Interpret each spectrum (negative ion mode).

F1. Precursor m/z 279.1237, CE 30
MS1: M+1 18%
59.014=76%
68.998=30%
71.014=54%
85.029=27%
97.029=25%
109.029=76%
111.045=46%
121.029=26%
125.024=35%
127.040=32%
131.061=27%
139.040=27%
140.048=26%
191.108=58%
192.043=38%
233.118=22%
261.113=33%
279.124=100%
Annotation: Ion formula C15H19O5-; adduct and structure open. Estimated probability 1.00. Retention 0.9 min.
Peaks: m/z 59.014 C2H3O2- | m/z 68.998 C3HO2- | m/z 71.014 C3H3O2- | m/z 85.029 C4H5O2- | m/z 97.029 C5H5O2- | m/z 109.029 C6H5O2- | m/z 111.045 C6H7O2- | m/z 121.029 C7H5O2- | m/z 125.024 C6H5O3- | m/z 127.040 C6H7O3- | m/z 139.040 C7H7O3- | m/z 140.048 C7H8O3-• | m/z 191.108 C12H15O2- (loss of C3H4O3) | m/z 192.043 C10H8O4-• | m/z 233.118 C14H17O3- (loss of CH2O2) | m/z 261.113 C15H17O4- (loss of H2O) | m/z 279.124 C15H19O5- (precursor)

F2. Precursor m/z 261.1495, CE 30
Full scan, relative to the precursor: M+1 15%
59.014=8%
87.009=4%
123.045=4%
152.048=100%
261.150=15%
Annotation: Ion formula C16H21O3-; adduct and structure open. Estimated probability 0.94. Retention 1.2 min.
Peaks: m/z 59.014 C2H3O2- | m/z 87.009 C3H3O3- | m/z 123.045 C7H7O2- | m/z 152.048 C8H8O3-• | m/z 261.150 C16H21O3- (precursor)

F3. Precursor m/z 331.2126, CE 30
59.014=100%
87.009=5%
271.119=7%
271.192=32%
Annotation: Ion formula C17H31O6-; adduct and structure open. Estimated probability 0.91. Retention 0.8 min.
Peaks: m/z 59.014 C2H3O2- | m/z 87.009 C3H3O3- | m/z 271.192 C15H27O4- (loss of C2H4O2)

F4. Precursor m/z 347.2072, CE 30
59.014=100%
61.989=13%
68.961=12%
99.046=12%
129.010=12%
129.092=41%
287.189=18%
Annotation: Ion formula C17H31O7-; adduct and structure open. Estimated probability 0.99. Retention 1.2 min.
Peaks: m/z 59.014 C2H3O2- | m/z 99.046 C5H7O2- | m/z 129.092 C7H13O2-

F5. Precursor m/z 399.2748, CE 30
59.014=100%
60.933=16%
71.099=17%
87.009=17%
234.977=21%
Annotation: Ion formula C22H39O6-; adduct and structure open. Estimated probability 0.96. Retention 1.0 min.
Peaks: m/z 59.014 C2H3O2- | m/z 87.009 C3H3O3-

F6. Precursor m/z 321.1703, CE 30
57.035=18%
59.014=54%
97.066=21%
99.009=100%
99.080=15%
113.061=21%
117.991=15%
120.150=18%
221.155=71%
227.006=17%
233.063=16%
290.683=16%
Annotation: Ion formula C18H25O5-; adduct and structure open. Estimated probability 0.92. Retention 1.1 min.
Peaks: m/z 57.035 C3H5O- | m/z 59.014 C2H3O2- | m/z 97.066 C6H9O- | m/z 99.009 C4H3O3- | m/z 113.061 C6H9O2- | m/z 221.155 C14H21O2-

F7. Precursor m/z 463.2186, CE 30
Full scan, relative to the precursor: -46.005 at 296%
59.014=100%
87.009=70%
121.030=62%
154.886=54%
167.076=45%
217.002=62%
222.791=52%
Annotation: Ion formula C21H35O11-; adduct and structure open. Another ion of the same compound would help confirm this. Estimated probability 0.93. Retention 1.2 min.
Peaks: m/z 59.014 C2H3O2- | m/z 87.009 C3H3O3- | m/z 121.030 C7H5O2-

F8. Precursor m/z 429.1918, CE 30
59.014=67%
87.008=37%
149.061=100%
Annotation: Ion formula C24H29O7-; adduct and structure open. Estimated probability 0.92. Retention 1.2 min.
Peaks: m/z 59.014 C2H3O2- | m/z 87.008 C3H3O3- | m/z 149.061 C9H9O2-

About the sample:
Organism or sample type: Caenorhabditis elegans
Mass spectrometer: Thermo Orbitrap ID-X Tribrid
Preparation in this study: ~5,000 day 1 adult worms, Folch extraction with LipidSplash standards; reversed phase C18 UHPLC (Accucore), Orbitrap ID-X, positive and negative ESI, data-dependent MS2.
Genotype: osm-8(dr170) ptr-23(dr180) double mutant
Time: day 1 adult
Medium: NGM plates with OP50, 51 mM NaCl
Method: negative mode lipidomics, C18
Material: whole worms (day 1 adults)
Title: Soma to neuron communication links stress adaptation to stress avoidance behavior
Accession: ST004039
